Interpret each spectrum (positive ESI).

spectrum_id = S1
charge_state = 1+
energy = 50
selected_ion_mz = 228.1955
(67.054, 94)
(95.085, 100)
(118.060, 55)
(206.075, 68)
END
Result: The ion is C13H26NO2+. Retention time: 681 s.
Peaks:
  m/z 95.085 C7H11+
  m/z 67.054 C5H7+

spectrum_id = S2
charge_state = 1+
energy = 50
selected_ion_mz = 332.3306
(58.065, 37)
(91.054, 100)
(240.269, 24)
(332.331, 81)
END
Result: The ion is C23H42N+. Retention time: 684 s.
Peaks:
  m/z 332.331 C23H42N+ precursor
  m/z 240.269 C16H34N+ (loss of C7H8)
  m/z 91.054 C7H7+
  m/z 58.065 C3H8N+

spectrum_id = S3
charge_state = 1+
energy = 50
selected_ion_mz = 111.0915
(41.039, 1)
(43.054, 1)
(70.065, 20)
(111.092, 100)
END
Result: The ion is C6H11N2+. Retention time: 684 s.
Peaks:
  m/z 111.092 C6H11N2+ precursor
  m/z 70.065 C4H8N+ (loss of C2H3N)
  m/z 43.054 C3H7+ (loss of C3H4N2)
  m/z 41.039 C3H5+ (loss of C3H6N2)

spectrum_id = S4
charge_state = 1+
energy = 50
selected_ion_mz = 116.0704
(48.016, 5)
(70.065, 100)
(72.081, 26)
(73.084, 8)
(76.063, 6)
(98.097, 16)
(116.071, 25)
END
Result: [M+H]+ of C5H9NO2: Proline, O=C(O)C1CCCN1. Retention time: 680 s.
Chance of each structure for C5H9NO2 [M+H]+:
  94% Proline, O=C(O)C1CCCN1
  6% other
Peaks:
  m/z 116.071 C5H10NO2+ precursor
  m/z 72.081 C4H10N+ (loss of CO2)
  m/z 70.065 C4H8N+ pyrrolinium (proline/pyrrolidine immonium)

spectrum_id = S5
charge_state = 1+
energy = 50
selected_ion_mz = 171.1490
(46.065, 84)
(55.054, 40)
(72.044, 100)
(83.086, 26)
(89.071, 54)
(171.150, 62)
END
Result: The ion is C9H19N2O+. Class: Organic carbonic acids and derivatives. Retention time: 685 s.
Peaks:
  m/z 171.150 C9H19N2O+ precursor
  m/z 89.071 C3H9N2O+ (loss of C6H10)
  m/z 83.086 C6H11+ (loss of C3H8N2O)
  m/z 72.044 C3H6NO+ (loss of C6H13N)
  m/z 55.054 C4H7+
  m/z 46.065 C2H8N+

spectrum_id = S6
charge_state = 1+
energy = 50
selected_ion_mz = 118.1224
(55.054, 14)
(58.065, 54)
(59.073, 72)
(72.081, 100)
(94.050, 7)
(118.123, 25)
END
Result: The ion is C6H16NO+. Retention time: 683 s.
Chance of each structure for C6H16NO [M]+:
  10% 2-methylcholine, CC(O)C[N+](C)(C)C
  90% other
Peaks:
  m/z 118.123 C6H16NO+ precursor
  m/z 72.081 C4H10N+ (loss of C2H6O)
  m/z 58.065 C3H8N+ (loss of C3H8O)
  m/z 55.054 C4H7+ (loss of C2H9NO)

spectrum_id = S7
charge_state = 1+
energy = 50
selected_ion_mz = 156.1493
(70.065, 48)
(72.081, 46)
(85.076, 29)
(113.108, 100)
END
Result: The ion is C8H18N3+. Retention time: 682 s.
Peaks:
  m/z 113.108 C6H13N2+ (loss of C2H5N)
  m/z 85.076 C4H9N2+ (loss of C4H9N)
  m/z 72.081 C4H10N+ (loss of C4H8N2)
  m/z 70.065 C4H8N+ (loss of C4H10N2)

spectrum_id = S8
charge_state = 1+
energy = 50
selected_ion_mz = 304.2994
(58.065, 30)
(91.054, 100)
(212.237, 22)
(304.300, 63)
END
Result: Benzododecinium, CCCCCCCCCCCC[N+](C)(C)Cc1ccccc1 or a close isomer (C21H38N, [M]+). Retention time: 682 s.
Chance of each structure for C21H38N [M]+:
  97% Benzododecinium, CCCCCCCCCCCC[N+](C)(C)Cc1ccccc1
  3% other
Peaks:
  m/z 304.300 C21H38N+ precursor
  m/z 212.237 C14H30N+ (loss of C7H8)
  m/z 91.054 C7H7+
  m/z 58.065 C3H8N+

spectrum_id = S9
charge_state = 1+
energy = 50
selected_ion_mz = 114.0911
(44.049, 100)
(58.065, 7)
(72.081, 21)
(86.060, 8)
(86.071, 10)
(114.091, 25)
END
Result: The ion is C6H12NO+. Retention time: 682 s.
Peaks:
  m/z 114.091 C6H12NO+ precursor
  m/z 86.060 C4H8NO+ (loss of C2H4)
  m/z 72.081 C4H10N+ (loss of C2H2O)
  m/z 58.065 C3H8N+ (loss of C3H4O)
  m/z 44.049 C2H6N+ (loss of C4H6O)

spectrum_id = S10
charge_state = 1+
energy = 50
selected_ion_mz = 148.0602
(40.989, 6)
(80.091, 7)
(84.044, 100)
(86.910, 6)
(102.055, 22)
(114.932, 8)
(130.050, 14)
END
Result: [M+H]+ of C5H9NO4: glutamic acid, NC(CCC(=O)O)C(=O)O. Retention time: 683 s.
Chance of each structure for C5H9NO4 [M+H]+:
  91% glutamic acid, NC(CCC(=O)O)C(=O)O
  9% other
Peaks:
  m/z 130.050 C5H8NO3+ (loss of H2O)
  m/z 102.055 C4H8NO2+ (loss of CH2O2)
  m/z 84.044 C4H6NO+ (loss of CH2O2 + H2O)

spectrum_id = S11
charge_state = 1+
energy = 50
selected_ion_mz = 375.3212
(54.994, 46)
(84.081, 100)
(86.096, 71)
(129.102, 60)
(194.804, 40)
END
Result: The ion is C20H43N2O4+. Retention time: 680 s.
Peaks:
  m/z 129.102 C6H13N2O+
  m/z 86.096 C5H12N+
  m/z 84.081 C5H10N+

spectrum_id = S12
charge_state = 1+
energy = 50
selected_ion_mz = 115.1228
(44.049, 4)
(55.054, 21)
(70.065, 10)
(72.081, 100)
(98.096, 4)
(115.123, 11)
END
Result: Ion C6H15N2+, likely [M+H]+ of C6H14N2; structure open. Retention time: 685 s.
Chance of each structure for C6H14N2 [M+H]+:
  5% 2,4,5-trimethylimidazolidine, CC1NC(C)C(C)N1
  4% 2-methyl-1,3-diazepane, CC1NCCCCN1
  4% N'-ethenylbutane-1,4-diamine, C=CNCCCCN
  3% 2-(aziridin-1-yl)-2-methylpropan-1-amine, CC(C)(CN)N1CC1
  84% other
Peaks:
  m/z 115.123 C6H15N2+ precursor
  m/z 98.096 C6H12N+ (loss of NH3)
  m/z 72.081 C4H10N+ (loss of C2H5N)
  m/z 70.065 C4H8N+ (loss of C2H7N)
  m/z 55.054 C4H7+ (loss of C2H8N2)
  m/z 44.049 C2H6N+ (loss of C4H9N)

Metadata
Mass spectrometer: Thermo Orbitrap Exploris 240
Run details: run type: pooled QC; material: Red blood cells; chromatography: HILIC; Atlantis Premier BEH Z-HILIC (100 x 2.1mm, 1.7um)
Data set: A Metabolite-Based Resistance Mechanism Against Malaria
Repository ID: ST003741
